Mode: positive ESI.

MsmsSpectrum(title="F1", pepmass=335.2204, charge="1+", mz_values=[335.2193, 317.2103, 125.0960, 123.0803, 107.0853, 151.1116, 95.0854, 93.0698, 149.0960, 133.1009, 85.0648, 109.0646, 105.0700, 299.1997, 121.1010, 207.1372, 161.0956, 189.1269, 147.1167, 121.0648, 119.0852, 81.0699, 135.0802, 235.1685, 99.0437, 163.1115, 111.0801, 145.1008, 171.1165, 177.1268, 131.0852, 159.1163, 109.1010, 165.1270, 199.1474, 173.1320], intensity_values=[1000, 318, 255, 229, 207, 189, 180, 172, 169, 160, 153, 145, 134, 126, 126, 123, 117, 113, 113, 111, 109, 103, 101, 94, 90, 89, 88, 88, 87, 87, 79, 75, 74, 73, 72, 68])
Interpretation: The ion is C20H31O4+. RT = 4.8 min.
Assigned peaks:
- m/z 81.0699 C6H9+
- m/z 85.0648 C5H9O+
- m/z 93.0698 C7H9+
- m/z 95.0854 C7H11+
- m/z 99.0437 C5H7O2+
- m/z 105.0700 C8H9+
- m/z 107.0853 C8H11+
- m/z 109.0646 C7H9O+
- m/z 109.1010 C8H13+
- m/z 111.0801 C7H11O+
- m/z 119.0852 C9H11+
- m/z 121.0648 C8H9O+
- m/z 121.1010 C9H13+
- m/z 123.0803 C8H11O+
- m/z 125.0960 C8H13O+
- m/z 131.0852 C10H11+
- m/z 133.1009 C10H13+
- m/z 135.0802 C9H11O+
- m/z 145.1008 C11H13+
- m/z 147.1167 C11H15+
- m/z 149.0960 C10H13O+
- m/z 151.1116 C10H15O+
- m/z 159.1163 C12H15+
- m/z 161.0956 C11H13O+
- m/z 163.1115 C11H15O+
- m/z 165.1270 C11H17O+
- m/z 171.1165 C13H15+
- m/z 173.1320 C13H17+
- m/z 177.1268 C12H17O+
- m/z 189.1269 C13H17O+
- m/z 199.1474 C15H19+
- m/z 207.1372 C13H19O2+
- m/z 235.1685 C15H23O2+
- m/z 299.1997 C20H27O2+ (loss of 2 H2O)
- m/z 317.2103 C20H29O3+ (loss of H2O)
- m/z 335.2193 precursor

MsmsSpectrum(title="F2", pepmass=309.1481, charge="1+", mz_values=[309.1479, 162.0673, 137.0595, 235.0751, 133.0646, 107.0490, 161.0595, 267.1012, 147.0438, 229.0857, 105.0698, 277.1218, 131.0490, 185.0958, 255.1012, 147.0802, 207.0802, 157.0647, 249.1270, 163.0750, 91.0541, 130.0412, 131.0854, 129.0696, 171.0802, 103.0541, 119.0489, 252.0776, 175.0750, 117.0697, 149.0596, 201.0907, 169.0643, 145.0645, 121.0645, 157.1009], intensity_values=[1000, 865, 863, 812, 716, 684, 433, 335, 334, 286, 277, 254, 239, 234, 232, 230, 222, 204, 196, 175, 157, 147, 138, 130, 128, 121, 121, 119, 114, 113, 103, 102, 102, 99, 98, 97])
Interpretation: The ion is C20H21O3+. RT = 4.8 min.
Assigned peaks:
- m/z 91.0541 C7H7+
- m/z 103.0541 C8H7+
- m/z 105.0698 C8H9+
- m/z 107.0490 C7H7O+
- m/z 117.0697 C9H9+
- m/z 119.0489 C8H7O+
- m/z 121.0645 C8H9O+
- m/z 129.0696 C10H9+
- m/z 130.0412 C9H6O+•
- m/z 131.0490 C9H7O+
- m/z 131.0854 C10H11+
- m/z 133.0646 C9H9O+
- m/z 137.0595 C8H9O2+
- m/z 145.0645 C10H9O+
- m/z 147.0438 C9H7O2+
- m/z 147.0802 C10H11O+
- m/z 149.0596 C9H9O2+
- m/z 157.0647 C11H9O+
- m/z 157.1009 C12H13+
- m/z 161.0595 C10H9O2+
- m/z 162.0673 C10H10O2+•
- m/z 163.0750 C10H11O2+
- m/z 169.0643 C12H9O+
- m/z 171.0802 C12H11O+
- m/z 175.0750 C11H11O2+
- m/z 185.0958 C13H13O+
- m/z 201.0907 C13H13O2+
- m/z 207.0802 C15H11O+
- m/z 229.0857 C14H13O3+ (loss of C6H8)
- m/z 235.0751 C16H11O2+ (loss of C4H10O)
- m/z 249.1270 C18H17O+ (loss of C2H4O2)
- m/z 252.0776 C16H12O3+•
- m/z 255.1012 C16H15O3+ (loss of C4H6)
- m/z 267.1012 C17H15O3+ (loss of C3H6)
- m/z 277.1218 C19H17O2+ (loss of CH4O)
- m/z 309.1479 precursor

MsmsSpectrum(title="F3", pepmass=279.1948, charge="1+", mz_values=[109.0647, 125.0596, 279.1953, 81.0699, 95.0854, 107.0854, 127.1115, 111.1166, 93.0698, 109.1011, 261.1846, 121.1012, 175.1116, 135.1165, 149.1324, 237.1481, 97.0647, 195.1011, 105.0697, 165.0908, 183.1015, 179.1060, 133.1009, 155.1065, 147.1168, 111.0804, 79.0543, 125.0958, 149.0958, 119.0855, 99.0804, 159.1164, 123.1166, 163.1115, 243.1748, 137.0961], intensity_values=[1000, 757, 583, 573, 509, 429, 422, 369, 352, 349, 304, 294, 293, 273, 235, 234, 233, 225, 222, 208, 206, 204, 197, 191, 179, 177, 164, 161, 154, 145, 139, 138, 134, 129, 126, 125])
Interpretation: The ion is C17H27O3+. RT = 4.9 min.
Assigned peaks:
- m/z 79.0543 C6H7+
- m/z 81.0699 C6H9+
- m/z 93.0698 C7H9+
- m/z 95.0854 C7H11+
- m/z 97.0647 C6H9O+
- m/z 99.0804 C6H11O+
- m/z 105.0697 C8H9+
- m/z 107.0854 C8H11+
- m/z 109.0647 C7H9O+
- m/z 109.1011 C8H13+
- m/z 111.0804 C7H11O+
- m/z 111.1166 C8H15+
- m/z 119.0855 C9H11+
- m/z 121.1012 C9H13+
- m/z 123.1166 C9H15+
- m/z 125.0596 C7H9O2+
- m/z 125.0958 C8H13O+
- m/z 127.1115 C8H15O+
- m/z 133.1009 C10H13+
- m/z 135.1165 C10H15+
- m/z 137.0961 C9H13O+
- m/z 147.1168 C11H15+
- m/z 149.0958 C10H13O+
- m/z 149.1324 C11H17+
- m/z 155.1065 C9H15O2+
- m/z 159.1164 C12H15+
- m/z 163.1115 C11H15O+
- m/z 165.0908 C10H13O2+
- m/z 175.1116 C12H15O+
- m/z 179.1060 C11H15O2+
- m/z 183.1015 C10H15O3+ (loss of C7H12)
- m/z 195.1011 C11H15O3+ (loss of C6H12)
- m/z 237.1481 C14H21O3+ (loss of C3H6)
- m/z 243.1748 C17H23O+ (loss of 2 H2O)
- m/z 261.1846 C17H25O2+ (loss of H2O)
- m/z 279.1953 precursor

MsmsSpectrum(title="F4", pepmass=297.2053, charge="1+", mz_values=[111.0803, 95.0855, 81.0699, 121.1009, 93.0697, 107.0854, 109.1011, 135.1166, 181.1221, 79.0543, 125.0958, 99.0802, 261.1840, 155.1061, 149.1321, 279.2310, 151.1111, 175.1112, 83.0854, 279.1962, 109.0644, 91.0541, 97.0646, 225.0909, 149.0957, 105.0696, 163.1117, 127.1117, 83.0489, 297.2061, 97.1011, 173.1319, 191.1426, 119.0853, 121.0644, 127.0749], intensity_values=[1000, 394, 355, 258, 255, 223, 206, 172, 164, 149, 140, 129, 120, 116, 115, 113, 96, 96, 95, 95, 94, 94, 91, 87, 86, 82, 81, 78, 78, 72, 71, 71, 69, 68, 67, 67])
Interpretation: The ion is C17H29O4+. RT = 4.9 min.
Assigned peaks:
- m/z 79.0543 C6H7+
- m/z 81.0699 C6H9+
- m/z 83.0489 C5H7O+
- m/z 83.0854 C6H11+
- m/z 91.0541 C7H7+
- m/z 93.0697 C7H9+
- m/z 95.0855 C7H11+
- m/z 97.0646 C6H9O+
- m/z 97.1011 C7H13+
- m/z 99.0802 C6H11O+
- m/z 105.0696 C8H9+
- m/z 107.0854 C8H11+
- m/z 109.0644 C7H9O+
- m/z 109.1011 C8H13+
- m/z 111.0803 C7H11O+
- m/z 119.0853 C9H11+
- m/z 121.0644 C8H9O+
- m/z 121.1009 C9H13+
- m/z 125.0958 C8H13O+
- m/z 127.0749 C7H11O2+
- m/z 127.1117 C8H15O+
- m/z 135.1166 C10H15+
- m/z 149.0957 C10H13O+
- m/z 149.1321 C11H17+
- m/z 151.1111 C10H15O+
- m/z 155.1061 C9H15O2+
- m/z 163.1117 C11H15O+
- m/z 181.1221 C11H17O2+
- m/z 191.1426 C13H19O+
- m/z 261.1840 C17H25O2+ (loss of 2 H2O)
- m/z 297.2061 precursor

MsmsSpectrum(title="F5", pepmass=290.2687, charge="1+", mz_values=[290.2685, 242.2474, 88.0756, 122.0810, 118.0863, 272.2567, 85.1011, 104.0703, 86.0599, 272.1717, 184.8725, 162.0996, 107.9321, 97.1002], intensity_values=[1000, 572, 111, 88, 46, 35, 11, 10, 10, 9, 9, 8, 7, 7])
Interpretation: C16H36NO3+; most likely C16H35NO3 as [M+H]+. No structure assigned. Likely class: Organonitrogen compounds. RT = 4.8 min.
Possible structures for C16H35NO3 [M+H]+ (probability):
- N,N-bis(2-hydroxyethyl)dodecan-1-amine oxide, CCCCCCCCCCCC[N+]([O-])(CCO)CCO, p=46%
- other, p=54%
Assigned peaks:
- m/z 88.0756 C4H10NO+
- m/z 118.0863 C5H12NO2+
- m/z 122.0810 C4H12NO3+
- m/z 242.2474 C15H32NO+ (loss of CH4O2)
- m/z 290.2685 precursor

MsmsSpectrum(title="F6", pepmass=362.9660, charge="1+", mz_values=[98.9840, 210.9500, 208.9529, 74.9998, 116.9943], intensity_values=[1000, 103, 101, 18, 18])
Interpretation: Unassigned. RT = 5.2 min

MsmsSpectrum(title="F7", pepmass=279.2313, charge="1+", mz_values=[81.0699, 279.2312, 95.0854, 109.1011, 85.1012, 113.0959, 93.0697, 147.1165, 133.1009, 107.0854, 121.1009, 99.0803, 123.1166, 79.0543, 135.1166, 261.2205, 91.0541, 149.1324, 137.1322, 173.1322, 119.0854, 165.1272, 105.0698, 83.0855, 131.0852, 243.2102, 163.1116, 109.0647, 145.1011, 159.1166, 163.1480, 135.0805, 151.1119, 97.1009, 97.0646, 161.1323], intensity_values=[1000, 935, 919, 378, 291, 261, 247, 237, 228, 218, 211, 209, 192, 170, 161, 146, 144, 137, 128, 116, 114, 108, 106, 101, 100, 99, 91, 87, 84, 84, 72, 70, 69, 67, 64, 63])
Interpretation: The ion is C18H31O2+. RT = 5.2 min.
Assigned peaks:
- m/z 79.0543 C6H7+
- m/z 81.0699 C6H9+
- m/z 83.0855 C6H11+
- m/z 85.1012 C6H13+
- m/z 91.0541 C7H7+
- m/z 93.0697 C7H9+
- m/z 95.0854 C7H11+
- m/z 97.0646 C6H9O+
- m/z 97.1009 C7H13+
- m/z 99.0803 C6H11O+
- m/z 105.0698 C8H9+
- m/z 107.0854 C8H11+
- m/z 109.0647 C7H9O+
- m/z 109.1011 C8H13+
- m/z 113.0959 C7H13O+
- m/z 119.0854 C9H11+
- m/z 121.1009 C9H13+
- m/z 123.1166 C9H15+
- m/z 131.0852 C10H11+
- m/z 133.1009 C10H13+
- m/z 135.0805 C9H11O+
- m/z 135.1166 C10H15+
- m/z 137.1322 C10H17+
- m/z 145.1011 C11H13+
- m/z 147.1165 C11H15+
- m/z 149.1324 C11H17+
- m/z 151.1119 C10H15O+
- m/z 161.1323 C12H17+
- m/z 163.1116 C11H15O+
- m/z 163.1480 C12H19+
- m/z 165.1272 C11H17O+
- m/z 243.2102 C18H27+ (loss of 2 H2O)
- m/z 261.2205 C18H29O+ (loss of H2O)
- m/z 279.2312 precursor

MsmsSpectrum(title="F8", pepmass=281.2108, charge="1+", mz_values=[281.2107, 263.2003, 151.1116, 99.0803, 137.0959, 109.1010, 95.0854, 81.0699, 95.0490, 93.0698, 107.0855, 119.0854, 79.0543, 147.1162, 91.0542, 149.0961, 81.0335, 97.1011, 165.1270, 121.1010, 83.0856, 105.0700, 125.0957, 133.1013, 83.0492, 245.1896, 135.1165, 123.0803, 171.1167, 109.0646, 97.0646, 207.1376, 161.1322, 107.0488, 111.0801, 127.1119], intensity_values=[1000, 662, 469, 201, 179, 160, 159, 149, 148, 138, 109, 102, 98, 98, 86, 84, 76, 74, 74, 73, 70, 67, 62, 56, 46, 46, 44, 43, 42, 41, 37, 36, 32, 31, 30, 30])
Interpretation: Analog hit: FA 18:2;O | [M+H]+ | delta -16.0313 | -CH4. Ion C17H29O3+, neutral C17H28O3. The scaffold is a hypothesis. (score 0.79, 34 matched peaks). RT = 5.3 min.
Assigned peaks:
- m/z 79.0543 C6H7+
- m/z 81.0699 C6H9+
- m/z 83.0492 C5H7O+
- m/z 83.0856 C6H11+
- m/z 91.0542 C7H7+
- m/z 93.0698 C7H9+
- m/z 95.0490 C6H7O+
- m/z 95.0854 C7H11+
- m/z 97.1011 C7H13+
- m/z 99.0803 C6H11O+
- m/z 105.0700 C8H9+
- m/z 107.0855 C8H11+
- m/z 109.1010 C8H13+
- m/z 111.0801 C7H11O+
- m/z 119.0854 C9H11+
- m/z 121.1010 C9H13+
- m/z 123.0803 C8H11O+
- m/z 127.1119 C8H15O+
- m/z 133.1013 C10H13+
- m/z 135.1165 C10H15+
- m/z 137.0959 C9H13O+
- m/z 147.1162 C11H15+
- m/z 149.0961 C10H13O+
- m/z 151.1116 C10H15O+
- m/z 161.1322 C12H17+
- m/z 165.1270 C11H17O+
- m/z 207.1376 C13H19O2+ (loss of C4H10O)
- m/z 245.1896 C17H25O+ (loss of 2 H2O)
- m/z 263.2003 C17H27O2+ (loss of H2O)
- m/z 281.2107 precursor

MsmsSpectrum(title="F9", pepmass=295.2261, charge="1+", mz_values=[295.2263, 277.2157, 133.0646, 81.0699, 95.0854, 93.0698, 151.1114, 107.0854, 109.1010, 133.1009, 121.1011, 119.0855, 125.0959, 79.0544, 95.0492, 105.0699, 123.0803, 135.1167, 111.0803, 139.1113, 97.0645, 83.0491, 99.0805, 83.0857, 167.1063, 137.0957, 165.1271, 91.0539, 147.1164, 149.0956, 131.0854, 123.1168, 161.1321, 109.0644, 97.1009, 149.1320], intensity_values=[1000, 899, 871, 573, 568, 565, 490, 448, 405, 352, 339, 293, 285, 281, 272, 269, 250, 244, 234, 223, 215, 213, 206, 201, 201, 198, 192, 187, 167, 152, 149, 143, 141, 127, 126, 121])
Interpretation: The ion is C18H31O3+. RT = 5.2 min.
Assigned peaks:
- m/z 79.0544 C6H7+
- m/z 81.0699 C6H9+
- m/z 83.0491 C5H7O+
- m/z 83.0857 C6H11+
- m/z 91.0539 C7H7+
- m/z 93.0698 C7H9+
- m/z 95.0492 C6H7O+
- m/z 95.0854 C7H11+
- m/z 97.0645 C6H9O+
- m/z 97.1009 C7H13+
- m/z 99.0805 C6H11O+
- m/z 105.0699 C8H9+
- m/z 107.0854 C8H11+
- m/z 109.0644 C7H9O+
- m/z 109.1010 C8H13+
- m/z 111.0803 C7H11O+
- m/z 119.0855 C9H11+
- m/z 121.1011 C9H13+
- m/z 123.0803 C8H11O+
- m/z 123.1168 C9H15+
- m/z 125.0959 C8H13O+
- m/z 131.0854 C10H11+
- m/z 133.0646 C9H9O+
- m/z 133.1009 C10H13+
- m/z 135.1167 C10H15+
- m/z 137.0957 C9H13O+
- m/z 139.1113 C9H15O+
- m/z 147.1164 C11H15+
- m/z 149.0956 C10H13O+
- m/z 149.1320 C11H17+
- m/z 151.1114 C10H15O+
- m/z 161.1321 C12H17+
- m/z 165.1271 C11H17O+
- m/z 167.1063 C10H15O2+
- m/z 277.2157 C18H29O2+ (loss of H2O)
- m/z 295.2263 precursor

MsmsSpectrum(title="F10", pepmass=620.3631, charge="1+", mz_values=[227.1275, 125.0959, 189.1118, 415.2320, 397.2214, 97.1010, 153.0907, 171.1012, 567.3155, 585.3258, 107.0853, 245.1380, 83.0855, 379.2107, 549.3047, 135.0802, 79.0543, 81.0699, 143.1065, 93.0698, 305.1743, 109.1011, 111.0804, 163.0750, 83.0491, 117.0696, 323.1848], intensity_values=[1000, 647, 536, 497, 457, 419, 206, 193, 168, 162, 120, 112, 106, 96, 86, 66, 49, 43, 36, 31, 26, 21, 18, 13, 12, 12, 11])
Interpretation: Tentative composition C30H54NO12+. RT = 5.2 min.
Assigned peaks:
- m/z 79.0543 C6H7+
- m/z 81.0699 C6H9+
- m/z 83.0855 C6H11+
- m/z 97.1010 C7H13+
- m/z 107.0853 C8H11+
- m/z 125.0959 C8H13O+
- m/z 135.0802 C9H11O+
- m/z 153.0907 C9H13O2+
- m/z 171.1012 C9H15O3+
- m/z 189.1118 C9H17O4+
- m/z 227.1275 C12H19O4+
- m/z 245.1380 C12H21O5+
- m/z 397.2214 C21H33O7+
- m/z 415.2320 C21H35O8+
- m/z 549.3047 C30H45O9+ (loss of H9NO3)
- m/z 567.3155 C30H47O10+ (loss of 2 H2O + NH3)
- m/z 585.3258 C30H49O11+ (loss of H2O + NH3)

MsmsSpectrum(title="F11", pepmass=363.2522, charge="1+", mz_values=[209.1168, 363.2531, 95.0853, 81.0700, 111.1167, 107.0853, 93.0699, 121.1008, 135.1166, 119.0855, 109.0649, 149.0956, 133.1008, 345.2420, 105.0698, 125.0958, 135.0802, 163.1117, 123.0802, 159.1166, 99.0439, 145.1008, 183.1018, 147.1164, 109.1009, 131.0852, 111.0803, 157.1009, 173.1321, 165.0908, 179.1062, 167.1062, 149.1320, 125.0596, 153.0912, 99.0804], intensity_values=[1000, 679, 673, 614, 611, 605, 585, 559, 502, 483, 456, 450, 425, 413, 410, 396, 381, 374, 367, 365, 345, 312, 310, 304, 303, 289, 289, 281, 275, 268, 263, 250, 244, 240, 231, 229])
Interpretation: The ion is C22H35O4+. RT = 4.8 min.
Assigned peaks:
- m/z 81.0700 C6H9+
- m/z 93.0699 C7H9+
- m/z 95.0853 C7H11+
- m/z 99.0439 C5H7O2+
- m/z 99.0804 C6H11O+
- m/z 105.0698 C8H9+
- m/z 107.0853 C8H11+
- m/z 109.0649 C7H9O+
- m/z 109.1009 C8H13+
- m/z 111.0803 C7H11O+
- m/z 111.1167 C8H15+
- m/z 119.0855 C9H11+
- m/z 121.1008 C9H13+
- m/z 123.0802 C8H11O+
- m/z 125.0596 C7H9O2+
- m/z 125.0958 C8H13O+
- m/z 131.0852 C10H11+
- m/z 133.1008 C10H13+
- m/z 135.0802 C9H11O+
- m/z 135.1166 C10H15+
- m/z 145.1008 C11H13+
- m/z 147.1164 C11H15+
- m/z 149.0956 C10H13O+
- m/z 149.1320 C11H17+
- m/z 153.0912 C9H13O2+
- m/z 157.1009 C12H13+
- m/z 159.1166 C12H15+
- m/z 163.1117 C11H15O+
- m/z 165.0908 C10H13O2+
- m/z 167.1062 C10H15O2+
- m/z 173.1321 C13H17+
- m/z 179.1062 C11H15O2+
- m/z 183.1018 C10H15O3+
- m/z 209.1168 C12H17O3+
- m/z 345.2420 C22H33O3+ (loss of H2O)
- m/z 363.2531 precursor

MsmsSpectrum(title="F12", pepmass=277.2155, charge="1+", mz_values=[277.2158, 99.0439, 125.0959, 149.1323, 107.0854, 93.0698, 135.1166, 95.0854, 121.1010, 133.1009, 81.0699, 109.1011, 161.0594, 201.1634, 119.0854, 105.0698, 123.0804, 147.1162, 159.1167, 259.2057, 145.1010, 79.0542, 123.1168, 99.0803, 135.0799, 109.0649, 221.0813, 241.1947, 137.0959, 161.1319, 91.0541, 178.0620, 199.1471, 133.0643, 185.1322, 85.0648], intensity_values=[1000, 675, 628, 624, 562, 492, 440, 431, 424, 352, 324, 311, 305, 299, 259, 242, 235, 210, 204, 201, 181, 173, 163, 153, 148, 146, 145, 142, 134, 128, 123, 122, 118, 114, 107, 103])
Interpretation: The ion is C18H29O2+. Likely class: Prenol lipids. RT = 4.7 min.
Assigned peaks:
- m/z 79.0542 C6H7+
- m/z 81.0699 C6H9+
- m/z 85.0648 C5H9O+
- m/z 91.0541 C7H7+
- m/z 93.0698 C7H9+
- m/z 95.0854 C7H11+
- m/z 99.0439 C5H7O2+
- m/z 99.0803 C6H11O+
- m/z 105.0698 C8H9+
- m/z 107.0854 C8H11+
- m/z 109.0649 C7H9O+
- m/z 109.1011 C8H13+
- m/z 119.0854 C9H11+
- m/z 121.1010 C9H13+
- m/z 123.0804 C8H11O+
- m/z 123.1168 C9H15+
- m/z 125.0959 C8H13O+
- m/z 133.0643 C9H9O+
- m/z 133.1009 C10H13+
- m/z 135.0799 C9H11O+
- m/z 135.1166 C10H15+
- m/z 137.0959 C9H13O+
- m/z 145.1010 C11H13+
- m/z 147.1162 C11H15+
- m/z 149.1323 C11H17+
- m/z 159.1167 C12H15+
- m/z 161.1319 C12H17+
- m/z 199.1471 C15H19+ (loss of C3H10O2)
- m/z 201.1634 C15H21+ (loss of C3H8O2)
- m/z 241.1947 C18H25+ (loss of 2 H2O)
- m/z 259.2057 C18H27O+ (loss of H2O)
- m/z 277.2158 precursor

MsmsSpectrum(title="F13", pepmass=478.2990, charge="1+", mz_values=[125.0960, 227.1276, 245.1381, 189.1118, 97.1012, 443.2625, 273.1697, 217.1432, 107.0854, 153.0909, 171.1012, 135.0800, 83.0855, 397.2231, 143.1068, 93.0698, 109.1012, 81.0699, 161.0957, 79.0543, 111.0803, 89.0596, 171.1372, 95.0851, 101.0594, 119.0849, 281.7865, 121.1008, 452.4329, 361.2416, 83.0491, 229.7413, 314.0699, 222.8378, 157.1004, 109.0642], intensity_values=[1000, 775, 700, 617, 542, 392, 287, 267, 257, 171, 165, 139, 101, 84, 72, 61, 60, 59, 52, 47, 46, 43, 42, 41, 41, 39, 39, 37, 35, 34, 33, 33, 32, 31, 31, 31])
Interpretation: C23H44NO9+; most likely C23H40O9 as [M+NH4]+. No structure assigned. Likely class: Glycerolipids. RT = 5.2 min.
Possible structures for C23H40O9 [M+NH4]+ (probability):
- CCOC(=O)CCCCCCCC(=O)OCC(O)COC(=O)CCCCCCCC(=O)O (in silico), p=8%
- CCOC(=O)CCCCCCCC(=O)OCC(CO)OC(=O)CCCCCCCC(=O)O (in silico), p=6%
- CCOC(=O)CCCCCCCC(=O)OC(CO)COC(=O)CCCCCCCC(=O)O (in silico), p=3%
- other, p=83%
Assigned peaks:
- m/z 79.0543 C6H7+
- m/z 81.0699 C6H9+
- m/z 83.0855 C6H11+
- m/z 89.0596 C4H9O2+
- m/z 93.0698 C7H9+
- m/z 95.0851 C7H11+
- m/z 97.1012 C7H13+
- m/z 101.0594 C5H9O2+
- m/z 107.0854 C8H11+
- m/z 109.1012 C8H13+
- m/z 111.0803 C7H11O+
- m/z 125.0960 C8H13O+
- m/z 135.0800 C9H11O+
- m/z 143.1068 C8H15O2+
- m/z 153.0909 C9H13O2+
- m/z 161.0957 C11H13O+
- m/z 171.1012 C9H15O3+
- m/z 171.1372 C10H19O2+
- m/z 189.1118 C9H17O4+
- m/z 217.1432 C11H21O4+
- m/z 227.1276 C12H19O4+
- m/z 245.1381 C12H21O5+
- m/z 273.1697 C14H25O5+
- m/z 443.2625 C23H39O8+ (loss of H2O + NH3)

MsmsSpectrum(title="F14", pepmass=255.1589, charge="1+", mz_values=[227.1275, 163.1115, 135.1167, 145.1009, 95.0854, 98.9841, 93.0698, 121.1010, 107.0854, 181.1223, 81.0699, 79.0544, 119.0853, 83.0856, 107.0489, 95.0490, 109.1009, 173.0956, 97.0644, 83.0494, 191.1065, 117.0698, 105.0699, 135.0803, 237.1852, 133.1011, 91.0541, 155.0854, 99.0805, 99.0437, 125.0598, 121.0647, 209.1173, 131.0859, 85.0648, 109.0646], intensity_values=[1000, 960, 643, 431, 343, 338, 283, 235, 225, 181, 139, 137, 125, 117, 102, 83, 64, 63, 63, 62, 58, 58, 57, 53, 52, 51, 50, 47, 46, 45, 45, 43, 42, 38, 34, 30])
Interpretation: C14H23O4+; most likely C14H22O4 as [M+H]+. No structure assigned. RT = 4.9 min.
Assigned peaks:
- m/z 79.0544 C6H7+
- m/z 81.0699 C6H9+
- m/z 83.0494 C5H7O+
- m/z 83.0856 C6H11+
- m/z 91.0541 C7H7+
- m/z 93.0698 C7H9+
- m/z 95.0490 C6H7O+
- m/z 95.0854 C7H11+
- m/z 97.0644 C6H9O+
- m/z 99.0437 C5H7O2+
- m/z 99.0805 C6H11O+
- m/z 105.0699 C8H9+
- m/z 107.0489 C7H7O+
- m/z 107.0854 C8H11+
- m/z 109.1009 C8H13+
- m/z 117.0698 C9H9+
- m/z 119.0853 C9H11+
- m/z 121.0647 C8H9O+
- m/z 121.1010 C9H13+
- m/z 125.0598 C7H9O2+
- m/z 133.1011 C10H13+
- m/z 135.0803 C9H11O+
- m/z 135.1167 C10H15+
- m/z 145.1009 C11H13+
- m/z 155.0854 C12H11+
- m/z 163.1115 C11H15O+ (loss of C3H8O3)
- m/z 173.0956 C12H13O+ (loss of C2H10O3)
- m/z 181.1223 C11H17O2+ (loss of C3H6O2)
- m/z 191.1065 C12H15O2+ (loss of C2H8O2)
- m/z 209.1173 C12H17O3+ (loss of C2H6O)
- m/z 227.1275 C12H19O4+ (loss of C2H4)

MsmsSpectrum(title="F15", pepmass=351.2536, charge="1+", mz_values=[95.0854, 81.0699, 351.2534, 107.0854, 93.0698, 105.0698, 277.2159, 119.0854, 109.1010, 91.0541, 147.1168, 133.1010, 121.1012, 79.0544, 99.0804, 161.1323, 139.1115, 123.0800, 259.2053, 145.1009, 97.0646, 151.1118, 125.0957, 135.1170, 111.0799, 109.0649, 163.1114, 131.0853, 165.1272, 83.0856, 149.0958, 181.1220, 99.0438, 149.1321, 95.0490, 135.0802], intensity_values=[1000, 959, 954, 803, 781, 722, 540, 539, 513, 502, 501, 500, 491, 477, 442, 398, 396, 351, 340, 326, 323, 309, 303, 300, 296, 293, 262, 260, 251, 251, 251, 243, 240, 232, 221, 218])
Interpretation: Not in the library, but it fragments like FA 18:3;O offset by +56.0262 = +C3H4O. Ion C21H35O4+, neutral C21H34O4. The formula is firmer than the structure. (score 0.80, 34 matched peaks). RT = 4.9 min.
Assigned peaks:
- m/z 79.0544 C6H7+
- m/z 81.0699 C6H9+
- m/z 83.0856 C6H11+
- m/z 91.0541 C7H7+
- m/z 93.0698 C7H9+
- m/z 95.0490 C6H7O+
- m/z 95.0854 C7H11+
- m/z 97.0646 C6H9O+
- m/z 99.0804 C6H11O+
- m/z 105.0698 C8H9+
- m/z 107.0854 C8H11+
- m/z 109.0649 C7H9O+
- m/z 109.1010 C8H13+
- m/z 111.0799 C7H11O+
- m/z 119.0854 C9H11+
- m/z 121.1012 C9H13+
- m/z 123.0800 C8H11O+
- m/z 125.0957 C8H13O+
- m/z 131.0853 C10H11+
- m/z 133.1010 C10H13+
- m/z 135.0802 C9H11O+
- m/z 135.1170 C10H15+
- m/z 139.1115 C9H15O+
- m/z 147.1168 C11H15+
- m/z 149.0958 C10H13O+
- m/z 149.1321 C11H17+
- m/z 151.1118 C10H15O+
- m/z 161.1323 C12H17+
- m/z 163.1114 C11H15O+
- m/z 165.1272 C11H17O+
- m/z 181.1220 C11H17O2+
- m/z 259.2053 C18H27O+ (loss of C3H8O3)
- m/z 277.2159 C18H29O2+ (loss of C3H6O2)
- m/z 351.2534 precursor

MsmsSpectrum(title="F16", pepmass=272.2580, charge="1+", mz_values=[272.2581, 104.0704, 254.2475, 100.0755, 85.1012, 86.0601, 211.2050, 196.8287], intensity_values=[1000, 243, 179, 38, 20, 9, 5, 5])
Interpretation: C16H34NO2+; most likely C16H33NO2 as [M+H]+. No structure assigned. RT = 4.8 min.
Possible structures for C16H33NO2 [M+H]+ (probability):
- 2-(Dodecyldimethylammonio)acetate, CCCCCCCCCCCC[N+](C)(C)CC(=O)[O-], p=45%
- 4-dodecyl-4-oxidomorpholin-4-ium, CCCCCCCCCCCC[N+]1([O-])CCOCC1, p=6%
- other, p=49%
Assigned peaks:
- m/z 85.1012 C6H13+
- m/z 100.0755 C5H10NO+
- m/z 104.0704 C4H10NO2+
- m/z 254.2475 C16H32NO+ (loss of H2O)
- m/z 272.2581 precursor

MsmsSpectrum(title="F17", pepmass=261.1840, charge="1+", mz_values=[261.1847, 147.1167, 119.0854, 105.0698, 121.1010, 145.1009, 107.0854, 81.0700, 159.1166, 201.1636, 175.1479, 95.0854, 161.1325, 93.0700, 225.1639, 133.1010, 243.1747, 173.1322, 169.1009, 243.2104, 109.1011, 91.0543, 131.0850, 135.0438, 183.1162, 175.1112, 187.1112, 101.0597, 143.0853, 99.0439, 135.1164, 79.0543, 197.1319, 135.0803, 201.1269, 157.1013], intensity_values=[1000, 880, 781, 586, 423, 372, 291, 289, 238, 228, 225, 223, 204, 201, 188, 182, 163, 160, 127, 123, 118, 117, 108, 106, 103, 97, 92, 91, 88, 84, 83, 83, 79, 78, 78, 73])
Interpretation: The ion is C17H25O2+. RT = 4.8 min.
Assigned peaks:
- m/z 79.0543 C6H7+
- m/z 81.0700 C6H9+
- m/z 91.0543 C7H7+
- m/z 93.0700 C7H9+
- m/z 95.0854 C7H11+
- m/z 99.0439 C5H7O2+
- m/z 101.0597 C5H9O2+
- m/z 105.0698 C8H9+
- m/z 107.0854 C8H11+
- m/z 109.1011 C8H13+
- m/z 119.0854 C9H11+
- m/z 121.1010 C9H13+
- m/z 131.0850 C10H11+
- m/z 133.1010 C10H13+
- m/z 135.0438 C8H7O2+
- m/z 135.0803 C9H11O+
- m/z 135.1164 C10H15+
- m/z 143.0853 C11H11+
- m/z 145.1009 C11H13+
- m/z 147.1167 C11H15+
- m/z 157.1013 C12H13+
- m/z 159.1166 C12H15+
- m/z 161.1325 C12H17+
- m/z 173.1322 C13H17+ (loss of C4H8O2)
- m/z 175.1112 C12H15O+ (loss of C5H10O)
- m/z 175.1479 C13H19+ (loss of C4H6O2)
- m/z 183.1162 C14H15+ (loss of C3H10O2)
- m/z 187.1112 C13H15O+ (loss of C4H10O)
- m/z 197.1319 C15H17+ (loss of C2H8O2)
- m/z 201.1269 C14H17O+ (loss of C3H8O)
- m/z 201.1636 C15H21+ (loss of C2H4O2)
- m/z 225.1639 C17H21+ (loss of 2 H2O)
- m/z 243.1747 C17H23O+ (loss of H2O)
- m/z 261.1847 precursor

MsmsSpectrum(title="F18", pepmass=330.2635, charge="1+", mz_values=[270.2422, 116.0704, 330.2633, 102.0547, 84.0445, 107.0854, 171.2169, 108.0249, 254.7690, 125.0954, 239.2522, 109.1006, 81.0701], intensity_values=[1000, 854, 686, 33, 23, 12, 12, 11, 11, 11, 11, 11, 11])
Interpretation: The ion is C18H36NO4+. Likely class: Carboxylic acids and derivatives. RT = 4.8 min.
Possible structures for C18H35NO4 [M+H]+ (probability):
- 3-[2-carboxyethyl(dodecyl)amino]propanoic acid, CCCCCCCCCCCCN(CCC(=O)O)CCC(=O)O, p=7%
- CCCCCCCCCCCCNC(C(=O)O)C(C)OC(C)=O, p=5%
- other, p=88%
Assigned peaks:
- m/z 116.0704 C5H10NO2+
- m/z 270.2422 C16H32NO2+ (loss of C2H4O2)
- m/z 330.2633 precursor

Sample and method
Study organism: Homo sapiens
Acquired on: Q Exactive
Study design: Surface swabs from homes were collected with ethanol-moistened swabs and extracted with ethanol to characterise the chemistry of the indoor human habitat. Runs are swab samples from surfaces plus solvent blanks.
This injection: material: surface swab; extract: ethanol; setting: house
Project: Homechem LCMS data
Keywords: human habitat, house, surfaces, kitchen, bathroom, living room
